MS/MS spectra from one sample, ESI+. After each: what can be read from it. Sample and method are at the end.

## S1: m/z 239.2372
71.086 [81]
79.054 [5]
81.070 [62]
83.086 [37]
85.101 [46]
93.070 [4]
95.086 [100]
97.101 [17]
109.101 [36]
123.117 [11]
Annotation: Composition C16H31O+; not identified further. Confidence 1.00. It comes off at 6.9 min.
Annotated peaks: 71.086 C5H11+ loss of C11H20O; 79.054 C6H7+ loss of C10H24O; 81.070 C6H9+ loss of C10H22O; 83.086 C6H11+ loss of C10H20O; 85.101 C6H13+ loss of C10H18O; 95.086 C7H11+ loss of C9H20O; 97.101 C7H13+ loss of C9H18O; 109.101 C8H13+ loss of C8H18O; 123.117 C9H15+ loss of C7H16O

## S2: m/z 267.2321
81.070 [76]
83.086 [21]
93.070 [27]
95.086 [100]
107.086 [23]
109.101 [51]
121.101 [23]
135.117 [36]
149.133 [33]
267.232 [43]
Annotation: Composition C17H31O2+; not identified further. Confidence 0.99. It comes off at 7.1 min.
Annotated peaks: 81.070 C6H9+ loss of C11H22O2; 83.086 C6H11+ loss of C11H20O2; 93.070 C7H9+ loss of C10H22O2; 95.086 C7H11+ loss of C10H20O2; 107.086 C8H11+ loss of C9H20O2; 109.101 C8H13+ loss of C9H18O2; 135.117 C10H15+ loss of C7H16O2; 149.133 C11H17+ loss of C6H14O2; 267.232 C17H31O2+ precursor

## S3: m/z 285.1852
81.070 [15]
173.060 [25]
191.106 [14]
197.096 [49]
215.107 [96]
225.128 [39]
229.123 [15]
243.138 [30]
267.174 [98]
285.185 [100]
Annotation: Composition C19H25O2+; not identified further. Possibly formed in the source. Confidence 0.99. It comes off at 6.6 min.
Annotated peaks: 81.070 C6H9+; 173.060 C11H9O2+ loss of C8H16; 191.106 C12H15O2+ loss of C7H10; 197.096 C14H13O+ loss of C5H12O; 215.107 C14H15O2+ loss of C5H10; 225.128 C16H17O+ loss of C3H8O; 229.123 C15H17O2+ loss of C4H8; 243.138 C16H19O2+ loss of C3H6; 267.174 C19H23O+ loss of H2O; 285.185 C19H25O2+ precursor

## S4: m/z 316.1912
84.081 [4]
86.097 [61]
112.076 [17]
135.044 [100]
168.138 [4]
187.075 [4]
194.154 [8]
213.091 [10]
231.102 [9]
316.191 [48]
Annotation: Tentative: piperettine (C19H25NO3, [M+H]+), O=C(CCCCC=Cc1ccc2c(c1)OCO2)N1CCCCC1, or a close isomer. It comes off at 6.8 min.
Annotated peaks: 84.081 C5H10N+; 86.097 C5H12N+; 112.076 C6H10NO+; 135.044 C8H7O2+ loss of C11H19NO; 187.075 C12H11O2+ loss of C7H15NO; 194.154 C12H20NO+ loss of C7H6O2; 213.091 C14H13O2+ loss of C5H13NO; 231.102 C14H15O3+ loss of C5H11N; 316.191 C19H26NO3+ precursor

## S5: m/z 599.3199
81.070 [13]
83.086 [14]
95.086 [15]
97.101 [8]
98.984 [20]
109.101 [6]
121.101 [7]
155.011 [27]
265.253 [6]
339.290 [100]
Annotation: Lipid LPI 18:1 (C27H51O12P, [M+H]+); chains and positions are not fixed. Confidence 0.94. It comes off at 6.9 min.
Annotated peaks: 81.070 C6H9+; 83.086 C6H11+; 95.086 C7H11+; 97.101 C7H13+; 98.984 H4O4P+; 109.101 C8H13+; 155.011 C3H8O5P+; 265.253 C18H33O+; 339.290 C21H39O3+

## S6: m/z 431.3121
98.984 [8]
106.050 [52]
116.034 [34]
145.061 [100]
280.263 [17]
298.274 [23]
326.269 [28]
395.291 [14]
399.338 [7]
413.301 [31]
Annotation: Ion C22H43N2O6+, likely [M+H]+ of C22H42N2O6; structure open. Likely class: Carboxylic acids and derivatives. Confidence 0.97. It comes off at 7.0 min.
Possible structures for C22H42N2O6 [M+H]+ (probability): N-3-hydroxy-13-methyl-hexadecanoyl glycyl-serine, CC(C)CCCCCCCCCCCC(O)CC(=O)NCC(=O)NC(CO)C(=O)O 0.30; CCCCCCCCCCCCCCC(O)CC(=O)NCC(=O)NC(CO)C(=O)O (in silico) 0.03; CCCC(C)CCCCCCCCCC(O)CC(=O)NCC(=O)NC(CO)C(=O)O 0.03; something else 0.64
Annotated peaks: 106.050 C3H8NO3+; 116.034 C4H6NO3+; 145.061 C5H9N2O3+; 280.263 C18H34NO+ loss of C4H9NO5; 298.274 C18H36NO2+ loss of C4H7NO4; 326.269 C19H36NO3+ loss of C3H7NO3; 395.291 C22H39N2O4+ loss of 2 H2O; 413.301 C22H41N2O5+ loss of H2O

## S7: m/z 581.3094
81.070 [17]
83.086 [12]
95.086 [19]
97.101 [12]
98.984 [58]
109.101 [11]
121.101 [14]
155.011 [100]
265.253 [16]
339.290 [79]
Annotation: Ion C27H50O11P+, likely [M+H-H2O]+ of C27H51O12P; structure open. Confidence 0.97. It comes off at 6.9 min.
Annotated peaks: 81.070 C6H9+; 83.086 C6H11+; 95.086 C7H11+; 97.101 C7H13+; 98.984 H4O4P+; 109.101 C8H13+; 155.011 C3H8O5P+; 265.253 C18H33O+; 339.290 C21H39O3+

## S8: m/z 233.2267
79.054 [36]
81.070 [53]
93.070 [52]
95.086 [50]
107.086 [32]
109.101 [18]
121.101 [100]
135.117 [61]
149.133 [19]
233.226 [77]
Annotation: Composition C17H29+; not identified further. Confidence 1.00. It comes off at 7.0 min.
Annotated peaks: 79.054 C6H7+ loss of C11H22; 81.070 C6H9+ loss of C11H20; 93.070 C7H9+ loss of C10H20; 95.086 C7H11+ loss of C10H18; 107.086 C8H11+ loss of C9H18; 109.101 C8H13+ loss of C9H16; 135.117 C10H15+ loss of C7H14; 149.133 C11H17+ loss of C6H12; 233.226 C17H29+ precursor

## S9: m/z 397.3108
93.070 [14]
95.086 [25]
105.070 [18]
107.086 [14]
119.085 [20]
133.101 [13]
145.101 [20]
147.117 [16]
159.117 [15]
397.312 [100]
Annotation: Composition C27H41O2+; not identified further. Likely class: Steroids and steroid derivatives. Confidence 1.00. It comes off at 6.7 min.
Annotated peaks: 93.070 C7H9+; 95.086 C7H11+; 105.070 C8H9+; 107.086 C8H11+; 119.085 C9H11+; 133.101 C10H13+; 145.101 C11H13+; 147.117 C11H15+; 159.117 C12H15+; 397.312 C27H41O2+ precursor

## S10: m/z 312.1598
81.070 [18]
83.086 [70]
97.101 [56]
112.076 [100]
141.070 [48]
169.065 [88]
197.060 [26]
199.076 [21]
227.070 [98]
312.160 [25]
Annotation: Composition C19H22NO3+; not identified further. Confidence 1.00. It comes off at 6.8 min.
Annotated peaks: 81.070 C6H9+; 83.086 C6H11+; 97.101 C7H13+; 112.076 C6H10NO+; 141.070 C11H9+ loss of C8H13NO3; 169.065 C12H9O+ loss of C7H13NO2; 197.060 C13H9O2+ loss of C6H13NO; 199.076 C13H11O2+ loss of C6H11NO; 227.070 C14H11O3+ loss of C5H11N; 312.160 C19H22NO3+ precursor

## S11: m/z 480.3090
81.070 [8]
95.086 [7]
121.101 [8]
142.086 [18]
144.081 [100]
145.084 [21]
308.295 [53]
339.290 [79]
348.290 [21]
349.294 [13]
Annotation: lysophosphatidylethanolamine; LPE 18:1; C23H46NO7P; [M+H]+. It comes off at 6.9 min.
Annotated peaks: 81.070 C6H9+; 95.086 C7H11+; 142.086 C7H12NO2+; 144.081 C10H10N+; 308.295 C20H38NO+ loss of C3H9O6P; 339.290 C21H39O3+ loss of C2H8NO4P; 348.290 C22H38NO2+ loss of CH9O5P

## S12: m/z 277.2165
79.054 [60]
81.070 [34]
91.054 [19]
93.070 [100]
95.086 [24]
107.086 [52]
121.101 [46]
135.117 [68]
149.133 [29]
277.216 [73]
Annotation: Composition C18H29O2+; not identified further. Confidence 1.00. It comes off at 6.6 min.
Annotated peaks: 79.054 C6H7+ loss of C12H22O2; 81.070 C6H9+ loss of C12H20O2; 91.054 C7H7+ loss of C11H22O2; 93.070 C7H9+ loss of C11H20O2; 95.086 C7H11+ loss of C11H18O2; 107.086 C8H11+ loss of C10H18O2; 135.117 C10H15+ loss of C8H14O2; 149.133 C11H17+ loss of C7H12O2; 277.216 C18H29O2+ precursor

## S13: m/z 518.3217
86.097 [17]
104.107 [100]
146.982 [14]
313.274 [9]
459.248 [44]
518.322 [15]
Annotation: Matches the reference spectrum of LPC 16:0: C24H50NO7P, ion [M+Na]+. It comes off at 7.0 min.
Annotated peaks: 86.097 C5H12N+; 104.107 C5H14NO+; 146.982 C2H5NaO4P+; 313.274 C19H37O3+; 459.248 C21H41NaO7P+ loss of C3H9N; 518.322 C24H50NNaO7P+ precursor

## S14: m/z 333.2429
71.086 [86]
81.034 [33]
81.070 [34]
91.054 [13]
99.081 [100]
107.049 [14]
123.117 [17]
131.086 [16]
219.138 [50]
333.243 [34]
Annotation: Composition C21H33O3+; not identified further. Confidence 0.98. It comes off at 7.1 min.
Annotated peaks: 71.086 C5H11+; 81.034 C5H5O+; 81.070 C6H9+; 91.054 C7H7+; 99.081 C6H11O+; 107.049 C7H7O+; 123.117 C9H15+; 131.086 C10H11+; 219.138 C14H19O2+ loss of C7H14O; 333.243 C21H33O3+ precursor

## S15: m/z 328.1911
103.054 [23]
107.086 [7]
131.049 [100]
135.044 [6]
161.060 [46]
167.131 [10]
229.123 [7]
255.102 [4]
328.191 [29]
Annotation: Composition C20H26NO3+; not identified further. Confidence 1.00. It comes off at 7.1 min.
Annotated peaks: 103.054 C8H7+; 107.086 C8H11+; 131.049 C9H7O+ loss of C11H19NO2; 135.044 C8H7O2+ loss of C12H19NO; 161.060 C10H9O2+ loss of C10H17NO; 229.123 C15H17O2+ loss of C5H9NO; 328.191 C20H26NO3+ precursor

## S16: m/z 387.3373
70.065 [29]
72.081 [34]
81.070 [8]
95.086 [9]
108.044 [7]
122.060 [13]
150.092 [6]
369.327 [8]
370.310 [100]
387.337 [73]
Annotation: Composition C25H43N2O+; not identified further. Confidence 0.98. It comes off at 7.0 min.
Annotated peaks: 70.065 C4H8N+; 72.081 C4H10N+; 81.070 C6H9+; 95.086 C7H11+; 108.044 C6H6NO+; 122.060 C7H8NO+; 150.092 C9H12NO+; 369.327 C25H41N2+ loss of H2O; 370.310 C25H40NO+ loss of NH3; 387.337 C25H43N2O+ precursor

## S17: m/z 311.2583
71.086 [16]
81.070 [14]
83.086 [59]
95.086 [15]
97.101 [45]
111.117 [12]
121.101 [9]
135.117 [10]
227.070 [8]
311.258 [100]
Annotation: Composition C19H35O3+; not identified further. Confidence 1.00. It comes off at 6.7 min.
Annotated peaks: 71.086 C5H11+; 81.070 C6H9+; 83.086 C6H11+; 95.086 C7H11+; 97.101 C7H13+; 111.117 C8H15+; 135.117 C10H15+ loss of C9H20O3; 311.258 C19H35O3+ precursor

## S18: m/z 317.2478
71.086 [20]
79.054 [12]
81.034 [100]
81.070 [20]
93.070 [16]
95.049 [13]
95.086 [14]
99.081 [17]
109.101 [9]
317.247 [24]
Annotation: Composition C21H33O2+; not identified further. Confidence 0.96. It comes off at 6.7 min.
Annotated peaks: 71.086 C5H11+; 79.054 C6H7+; 81.034 C5H5O+; 81.070 C6H9+; 93.070 C7H9+; 95.049 C6H7O+; 95.086 C7H11+; 99.081 C6H11O+; 109.101 C8H13+; 317.247 C21H33O2+ precursor

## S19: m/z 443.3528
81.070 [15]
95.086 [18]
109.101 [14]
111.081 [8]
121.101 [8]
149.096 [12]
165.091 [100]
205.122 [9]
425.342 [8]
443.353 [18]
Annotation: Composition C29H47O3+; not identified further. Likely class: Prenol lipids. Confidence 1.00. It comes off at 6.8 min.
Annotated peaks: 81.070 C6H9+; 95.086 C7H11+; 109.101 C8H13+; 111.081 C7H11O+; 149.096 C10H13O+; 165.091 C10H13O2+; 205.122 C13H17O2+; 425.342 C29H45O2+ loss of H2O; 443.353 C29H47O3+ precursor

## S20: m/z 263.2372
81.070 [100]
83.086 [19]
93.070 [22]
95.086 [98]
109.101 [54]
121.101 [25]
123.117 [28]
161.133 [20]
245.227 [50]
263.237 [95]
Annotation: Composition C18H31O+; not identified further. Likely class: Fatty Acyls. Confidence 1.00. It comes off at 7.1 min.
Annotated peaks: 81.070 C6H9+ loss of C12H22O; 83.086 C6H11+ loss of C12H20O; 93.070 C7H9+ loss of C11H22O; 95.086 C7H11+ loss of C11H20O; 109.101 C8H13+ loss of C10H18O; 123.117 C9H15+ loss of C9H16O; 161.133 C12H17+ loss of C6H14O; 245.227 C18H29+ loss of H2O; 263.237 C18H31O+ precursor

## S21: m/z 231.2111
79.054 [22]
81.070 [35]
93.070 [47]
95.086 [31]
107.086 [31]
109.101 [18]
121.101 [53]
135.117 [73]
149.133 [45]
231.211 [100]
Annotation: Composition C17H27+; not identified further. Confidence 1.00. It comes off at 7.1 min.
Possible structures for C17H28O [M+H-H2O]+ (probability): OC1(C2CCC3CCCCC3C2)C2CCCCC21 0.07; 8-(cyclohepten-1-yl)spiro[4.5]decan-8-ol, OC1(C2=CCCCCC2)CCC2(CCCC2)CC1 0.05; di(cycloocten-1-yl)methanol, OC(C1=CCCCCCC1)C1=CCCCCCC1 0.04; something else 0.84
Annotated peaks: 79.054 C6H7+ loss of C11H20; 81.070 C6H9+ loss of C11H18; 93.070 C7H9+ loss of C10H18; 95.086 C7H11+ loss of C10H16; 107.086 C8H11+ loss of C9H16; 109.101 C8H13+ loss of C9H14; 135.117 C10H15+ loss of C7H12; 149.133 C11H17+ loss of C6H10; 231.211 C17H27+ precursor

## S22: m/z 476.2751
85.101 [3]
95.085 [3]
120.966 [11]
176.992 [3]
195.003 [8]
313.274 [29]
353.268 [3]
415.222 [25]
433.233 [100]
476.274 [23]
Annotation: Ion C21H44NNaO7P+, likely [M+Na]+ of C21H44NO7P; structure open. Confidence 0.98. It comes off at 6.7 min.
Annotated peaks: 195.003 C3H9NaO6P+; 313.274 C19H37O3+ loss of C2H7NNaO4P; 415.222 C19H37NaO6P+ loss of C2H7NO; 433.233 C19H39NaO7P+ loss of C2H5N; 476.274 C21H44NNaO7P+ precursor

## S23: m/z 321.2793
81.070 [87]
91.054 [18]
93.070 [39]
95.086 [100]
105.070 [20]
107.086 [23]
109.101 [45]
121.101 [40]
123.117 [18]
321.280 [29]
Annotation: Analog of FA 20:2; mass difference +12.0000, +C. (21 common, 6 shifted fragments) Ion C21H37O2+, neutral C21H36O2. The formula is firmer than the structure. It comes off at 7.1 min.
Annotated peaks: 81.070 C6H9+; 91.054 C7H7+; 93.070 C7H9+; 95.086 C7H11+; 105.070 C8H9+; 107.086 C8H11+; 109.101 C8H13+; 123.117 C9H15+ loss of C12H22O2; 321.280 C21H37O2+ precursor

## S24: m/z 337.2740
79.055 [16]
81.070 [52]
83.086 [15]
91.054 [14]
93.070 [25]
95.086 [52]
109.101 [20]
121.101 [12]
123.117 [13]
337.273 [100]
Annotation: Composition C21H37O3+; not identified further. Confidence 1.00. It comes off at 6.7 min.
Annotated peaks: 79.055 C6H7+; 81.070 C6H9+; 83.086 C6H11+; 91.054 C7H7+; 93.070 C7H9+; 95.086 C7H11+; 109.101 C8H13+; 123.117 C9H15+; 337.273 C21H37O3+ precursor

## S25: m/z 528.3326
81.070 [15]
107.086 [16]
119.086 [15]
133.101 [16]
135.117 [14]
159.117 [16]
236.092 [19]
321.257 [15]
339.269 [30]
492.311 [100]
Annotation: Ion C31H46NO6+, likely [M+H]+ of C31H45NO6; structure open. Confidence 0.88. It comes off at 6.9 min.
Possible structures for C31H45NO6 [M+H]+ (probability): CC(CCC(=O)Nc1ccc(O)c(C(=O)O)c1)C1CCC2C3CCC4CC(O)CCC4(C)C3CC(O)C12C (in silico) 0.15; CC(CCC(=O)Nc1ccc(O)c(C(=O)O)c1)C1CCC2C3C(O)CC4CC(O)CCC4(C)C3CCC12C 0.06; something else 0.79
Annotated peaks: 81.070 C6H9+; 107.086 C8H11+; 119.086 C9H11+; 133.101 C10H13+; 135.117 C10H15+; 159.117 C12H15+; 236.092 C12H14NO4+; 321.257 C24H33+; 339.269 C24H35O+ loss of C7H11NO5; 492.311 C31H42NO4+ loss of 2 H2O

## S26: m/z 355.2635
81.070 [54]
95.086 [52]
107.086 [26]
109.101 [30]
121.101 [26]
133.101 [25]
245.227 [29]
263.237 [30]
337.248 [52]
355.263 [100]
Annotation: Composition C24H35O2+; not identified further. Possibly formed in the source. Confidence 0.99. It comes off at 6.6 min.
Annotated peaks: 81.070 C6H9+; 95.086 C7H11+; 107.086 C8H11+; 109.101 C8H13+; 133.101 C10H13+; 245.227 C18H29+ loss of C6H6O2; 263.237 C18H31O+ loss of C6H4O; 355.263 C24H35O2+ precursor

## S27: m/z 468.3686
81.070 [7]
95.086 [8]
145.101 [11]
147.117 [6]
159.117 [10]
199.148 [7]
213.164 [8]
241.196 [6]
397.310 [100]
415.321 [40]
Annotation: C27H46O5, seen as [M+NH4]+. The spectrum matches trihydroxycholestanoic acid, C(C)(CCCC(C)C(=O)O)C1CCC2C3C(O)CC4CC(O)CCC4(C)C3CC(O)C12C (MSI level 2). It comes off at 6.6 min.
Annotated peaks: 81.070 C6H9+; 95.086 C7H11+; 145.101 C11H13+; 147.117 C11H15+; 159.117 C12H15+; 199.148 C15H19+; 213.164 C16H21+; 241.196 C18H25+; 397.310 C27H41O2+ loss of H9NO3; 415.321 C27H43O3+ loss of 2 H2O + NH3

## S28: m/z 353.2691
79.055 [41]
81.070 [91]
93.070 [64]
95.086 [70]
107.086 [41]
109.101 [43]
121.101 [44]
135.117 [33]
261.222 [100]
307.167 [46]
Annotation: Lipid MG 18:3 (C21H36O4, [M+H]+); chains and positions are not fixed. Confidence 0.92. It comes off at 6.6 min.
Annotated peaks: 79.055 C6H7+; 81.070 C6H9+; 93.070 C7H9+; 95.086 C7H11+; 107.086 C8H11+; 109.101 C8H13+; 135.117 C10H15+; 261.222 C18H29O+ loss of C3H8O3

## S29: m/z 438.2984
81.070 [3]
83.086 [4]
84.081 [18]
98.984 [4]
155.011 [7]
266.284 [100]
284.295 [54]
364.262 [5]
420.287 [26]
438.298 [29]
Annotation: [M+H]+ of LPE O-16:1, C21H44NO6P; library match, given at the level the spectrum supports. It comes off at 7.1 min.
Annotated peaks: 81.070 C6H9+; 83.086 C6H11+; 84.081 C5H10N+; 98.984 H4O4P+; 155.011 C3H8O5P+; 266.284 C18H36N+ loss of C3H9O6P; 284.295 C18H38NO+ loss of C3H7O5P; 364.262 C18H39NO4P+ loss of C3H6O2; 420.287 C21H43NO5P+ loss of H2O; 438.298 C21H45NO6P+ precursor

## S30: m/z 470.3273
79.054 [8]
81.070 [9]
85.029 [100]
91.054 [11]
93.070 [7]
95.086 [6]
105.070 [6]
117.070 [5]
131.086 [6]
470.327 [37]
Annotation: Composition C29H44NO4+; not identified further. Likely class: Fatty Acyls. Confidence 0.99. It comes off at 6.9 min.
Annotated peaks: 79.054 C6H7+; 81.070 C6H9+; 85.029 C4H5O2+; 91.054 C7H7+; 93.070 C7H9+; 95.086 C7H11+; 105.070 C8H9+; 117.070 C9H9+; 131.086 C10H11+; 470.327 C29H44NO4+ precursor

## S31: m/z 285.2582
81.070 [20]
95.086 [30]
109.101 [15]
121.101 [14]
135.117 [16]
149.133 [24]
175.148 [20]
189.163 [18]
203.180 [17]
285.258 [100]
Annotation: Composition C21H33+; not identified further. Likely class: Steroids and steroid derivatives. Confidence 1.00. It comes off at 6.8 min.
Possible structures (probability): pregnanediol, CC(O)C1CCC2C3CCC4CC(O)CCC4(C)C3CCC12C as [M+H-2H2O]+ 0.26; 5alpha-pregnene-3beta-ol, C=CC1CCC2C3CCC4CC(O)CCC4(C)C3CCC12C as [M+H-H2O]+ 0.04; something else 0.70
Annotated peaks: 81.070 C6H9+; 95.086 C7H11+ loss of C14H22; 109.101 C8H13+ loss of C13H20; 135.117 C10H15+ loss of C11H18; 149.133 C11H17+ loss of C10H16; 175.148 C13H19+ loss of C8H14; 189.163 C14H21+ loss of C7H12; 203.180 C15H23+ loss of C6H10; 285.258 C21H33+ precursor

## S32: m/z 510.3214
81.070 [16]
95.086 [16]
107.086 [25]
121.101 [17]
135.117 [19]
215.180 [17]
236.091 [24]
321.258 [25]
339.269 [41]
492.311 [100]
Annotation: Best ion formula, uncertain: C31H44NO5+. Confidence 0.80. It comes off at 6.9 min.
Annotated peaks: 81.070 C6H9+; 95.086 C7H11+; 107.086 C8H11+; 135.117 C10H15+; 215.180 C16H23+; 236.091 C12H14NO4+; 321.258 C24H33+ loss of C7H11NO5; 339.269 C24H35O+ loss of C7H9NO4; 492.311 C31H42NO4+ loss of H2O

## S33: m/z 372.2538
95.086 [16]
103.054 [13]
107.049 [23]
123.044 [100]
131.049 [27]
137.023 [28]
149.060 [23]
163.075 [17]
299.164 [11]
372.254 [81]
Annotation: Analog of guineensine (CC(C)CNC(=O)C=CC=CCCCCCCC=Cc1ccc2c(c1)OCO2); mass difference -12.0000, -C. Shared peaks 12, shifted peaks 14. So [M+H]+ of C23H33NO3. The formula is firmer than the structure. It comes off at 7.1 min.
Annotated peaks: 95.086 C7H11+; 103.054 C8H7+; 107.049 C7H7O+; 123.044 C7H7O2+; 131.049 C9H7O+; 149.060 C9H9O2+; 163.075 C10H11O2+; 299.164 C19H23O3+ loss of C4H11N; 372.254 C23H34NO3+ precursor

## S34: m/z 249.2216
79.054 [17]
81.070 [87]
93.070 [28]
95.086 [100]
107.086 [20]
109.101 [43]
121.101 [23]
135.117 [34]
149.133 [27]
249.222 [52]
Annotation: Composition C17H29O+; not identified further. Confidence 1.00. It comes off at 7.1 min.
Annotated peaks: 79.054 C6H7+ loss of C11H22O; 81.070 C6H9+ loss of C11H20O; 93.070 C7H9+ loss of C10H20O; 95.086 C7H11+ loss of C10H18O; 107.086 C8H11+ loss of C9H18O; 109.101 C8H13+ loss of C9H16O; 135.117 C10H15+ loss of C7H14O; 149.133 C11H17+ loss of C6H12O; 249.222 C17H29O+ precursor

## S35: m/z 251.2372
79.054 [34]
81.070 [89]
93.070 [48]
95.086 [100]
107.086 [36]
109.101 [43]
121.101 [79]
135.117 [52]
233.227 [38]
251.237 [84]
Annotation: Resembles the [M+H-H2O]+ spectrum of FA 14:1 (m/z 209.1900); the precursor differs by +C3H6. (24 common, 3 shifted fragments) That gives C17H31O+. Probably C3H6 more (longer chain); the site is not known. The link is tentative. It comes off at 7.0 min.
Annotated peaks: 79.054 C6H7+ loss of C11H24O; 81.070 C6H9+ loss of C11H22O; 93.070 C7H9+ loss of C10H22O; 95.086 C7H11+ loss of C10H20O; 107.086 C8H11+ loss of C9H20O; 109.101 C8H13+ loss of C9H18O; 135.117 C10H15+ loss of C7H16O; 233.227 C17H29+ loss of H2O; 251.237 C17H31O+ precursor

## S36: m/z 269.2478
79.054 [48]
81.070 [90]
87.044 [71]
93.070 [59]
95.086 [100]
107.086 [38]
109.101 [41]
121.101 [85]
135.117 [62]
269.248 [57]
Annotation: Composition C17H33O2+; not identified further. Confidence 1.00. It comes off at 7.0 min.
Annotated peaks: 79.054 C6H7+ loss of C11H26O2; 81.070 C6H9+ loss of C11H24O2; 87.044 C4H7O2+ loss of C13H26; 93.070 C7H9+ loss of C10H24O2; 95.086 C7H11+ loss of C10H22O2; 107.086 C8H11+ loss of C9H22O2; 109.101 C8H13+ loss of C9H20O2; 135.117 C10H15+ loss of C7H18O2; 269.248 C17H33O2+ precursor

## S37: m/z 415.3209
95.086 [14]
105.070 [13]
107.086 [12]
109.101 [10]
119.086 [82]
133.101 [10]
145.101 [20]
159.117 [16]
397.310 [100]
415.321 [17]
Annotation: Composition C27H43O3+; not identified further. Likely class: Steroids and steroid derivatives. Confidence 1.00. It comes off at 6.6 min.
Annotated peaks: 95.086 C7H11+; 105.070 C8H9+; 107.086 C8H11+; 109.101 C8H13+; 119.086 C9H11+; 133.101 C10H13+; 145.101 C11H13+; 159.117 C12H15+; 397.310 C27H41O2+ loss of H2O; 415.321 C27H43O3+ precursor

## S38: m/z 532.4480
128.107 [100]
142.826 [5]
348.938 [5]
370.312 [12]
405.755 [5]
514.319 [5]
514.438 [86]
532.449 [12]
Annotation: Ion C32H58N3O3+, likely [M+H]+ of C32H57N3O3; structure open. Confidence 0.79. It comes off at 6.9 min.
Annotated peaks: 128.107 C7H14NO+; 370.312 C25H40NO+ loss of C7H18N2O2; 514.438 C32H56N3O2+ loss of H2O; 532.449 C32H58N3O3+ precursor

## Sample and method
The study covers: Homo sapiens, Solanum lycopersicum
Mass spectrometer: Q Exactive
Method: C18-polar chromatography, positive mode, Q Exactive
Group: mixture percent fecal 1_fecal 2_tomato_serum: 50_0_50_0
Material: mixture of extracts
Extract: 70/30 methanol/water, SPE
Study: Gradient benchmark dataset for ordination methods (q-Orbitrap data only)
Tags: non-targeted LC-MS/MS, metabolomics, Benchmarking dataset, Gradient benchmarking dataset
